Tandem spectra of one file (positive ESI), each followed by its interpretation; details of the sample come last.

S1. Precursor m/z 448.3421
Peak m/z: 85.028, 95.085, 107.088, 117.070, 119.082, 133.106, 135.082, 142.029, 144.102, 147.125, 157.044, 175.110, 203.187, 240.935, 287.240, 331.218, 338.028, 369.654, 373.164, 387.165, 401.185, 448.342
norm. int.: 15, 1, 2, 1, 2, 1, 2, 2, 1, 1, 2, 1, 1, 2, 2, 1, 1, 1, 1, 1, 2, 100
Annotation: Ion formula C27H46NO4+; adduct and structure open. Observed at 511 s.
Fragment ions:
448.342 precursor
175.110 C12H15O+
144.102 C7H14NO2+
117.070 C9H9+
95.085 C7H11+
85.028 C4H5O2+

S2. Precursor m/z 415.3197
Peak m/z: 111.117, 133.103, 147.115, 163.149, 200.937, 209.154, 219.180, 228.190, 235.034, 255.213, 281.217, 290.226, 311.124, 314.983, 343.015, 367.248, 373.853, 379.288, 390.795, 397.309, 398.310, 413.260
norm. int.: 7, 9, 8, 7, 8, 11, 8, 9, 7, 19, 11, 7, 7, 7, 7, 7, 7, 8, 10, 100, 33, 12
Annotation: Ion formula C27H43O3+; adduct and structure open. Observed at 422 s.
Fragment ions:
397.309 C27H41O2+ loss of H2O
209.154 C13H21O2+
163.149 C12H19+
147.115 C11H15+
111.117 C8H15+

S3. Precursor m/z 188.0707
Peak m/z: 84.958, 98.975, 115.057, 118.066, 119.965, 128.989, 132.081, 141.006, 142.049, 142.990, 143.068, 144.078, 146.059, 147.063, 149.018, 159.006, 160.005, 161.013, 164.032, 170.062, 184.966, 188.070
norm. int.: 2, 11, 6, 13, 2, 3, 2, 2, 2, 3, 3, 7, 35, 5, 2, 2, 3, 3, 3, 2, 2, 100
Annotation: Ion formula C11H10NO2+; adduct and structure open. Observed at 168 s.
Fragment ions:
188.070 precursor
146.059 C9H8NO+ loss of C2H2O
132.081 C9H10N+ loss of C2O2
118.066 C8H8N+ loss of C3H2O2

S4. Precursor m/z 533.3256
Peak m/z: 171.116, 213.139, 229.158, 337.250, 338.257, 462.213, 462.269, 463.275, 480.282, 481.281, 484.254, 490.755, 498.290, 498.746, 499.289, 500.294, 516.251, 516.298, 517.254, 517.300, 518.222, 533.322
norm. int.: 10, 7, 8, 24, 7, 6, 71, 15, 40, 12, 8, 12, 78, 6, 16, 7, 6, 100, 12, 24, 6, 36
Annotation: Level 3: C26H45NO7S | [M+NH4]+ | Taurocholic acid or isomer | CC(CCC(=O)NCCS(=O)(=O)O)C1CCC2C3C(O)CC4CC(O)CCC4(C)C3CC(O)C12C. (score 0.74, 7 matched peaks). Observed at 360 s.
Fragment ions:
533.322 precursor
516.298 C26H46NO7S+ loss of NH3
498.290 C26H44NO6S+ loss of H2O + NH3
462.269 C26H40NO4S+ loss of H9NO3

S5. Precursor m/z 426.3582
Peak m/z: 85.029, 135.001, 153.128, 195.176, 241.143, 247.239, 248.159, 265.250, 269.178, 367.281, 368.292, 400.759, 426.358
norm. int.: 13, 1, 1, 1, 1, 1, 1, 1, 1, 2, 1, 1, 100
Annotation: Level 3: C25H47NO4 | [M+H]+ | CAR 18:1 or isomer. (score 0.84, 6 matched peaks). Observed at 540 s.
Fragment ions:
426.358 precursor
367.281 C22H39O4+ loss of C3H9N
265.250 C18H33O+ loss of C7H15NO3
241.143 C13H21O4+ loss of C12H27N
85.029 C4H5O2+

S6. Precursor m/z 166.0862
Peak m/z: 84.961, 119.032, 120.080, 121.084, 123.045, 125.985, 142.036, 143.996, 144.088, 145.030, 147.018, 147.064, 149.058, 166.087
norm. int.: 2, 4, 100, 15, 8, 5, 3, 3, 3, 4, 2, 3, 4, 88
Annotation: Ion formula C9H12NO2+; adduct and structure open. Observed at 29 s.
Structure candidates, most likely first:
0.25 Cinnamic acid, O=C(O)C=Cc1ccccc1 as [M+NH4]+
0.06 Phenylalanine, NC(Cc1ccccc1)C(=O)O as [M+H]+
0.69 not listed
Fragment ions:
166.087 precursor
123.045 C7H7O2+ loss of C2H5N
120.080 C8H10N+ loss of CH2O2

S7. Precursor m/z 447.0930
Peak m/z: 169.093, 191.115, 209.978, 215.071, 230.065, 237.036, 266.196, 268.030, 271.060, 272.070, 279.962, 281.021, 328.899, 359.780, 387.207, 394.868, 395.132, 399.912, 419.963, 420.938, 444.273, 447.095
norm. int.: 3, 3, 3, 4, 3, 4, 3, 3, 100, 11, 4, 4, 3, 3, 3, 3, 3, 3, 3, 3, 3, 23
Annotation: Ion formula C21H19O11+; adduct and structure open. Class: Flavonoids. Observed at 272 s.
Fragment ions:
447.095 precursor
271.060 C15H11O5+ loss of C6H8O6

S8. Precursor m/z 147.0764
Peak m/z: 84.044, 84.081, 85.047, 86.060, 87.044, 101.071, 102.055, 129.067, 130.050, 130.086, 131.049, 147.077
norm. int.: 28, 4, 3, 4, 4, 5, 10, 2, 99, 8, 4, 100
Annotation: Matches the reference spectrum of Glutamine. Formula C5H10N2O3, ion [M+H]+, structure N=C(O)CCC(N)C(=O)O. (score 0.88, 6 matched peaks). Observed at 18 s.
Fragment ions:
147.077 precursor
130.050 C5H8NO3+ loss of NH3
102.055 C4H8NO2+ loss of CH3NO
101.071 C4H9N2O+ loss of CH2O2
84.044 C4H6NO+ loss of CH5NO2

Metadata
MS platform: maXis
Run type: pooled QC
Data set: CalTech murine model autism study
Keywords: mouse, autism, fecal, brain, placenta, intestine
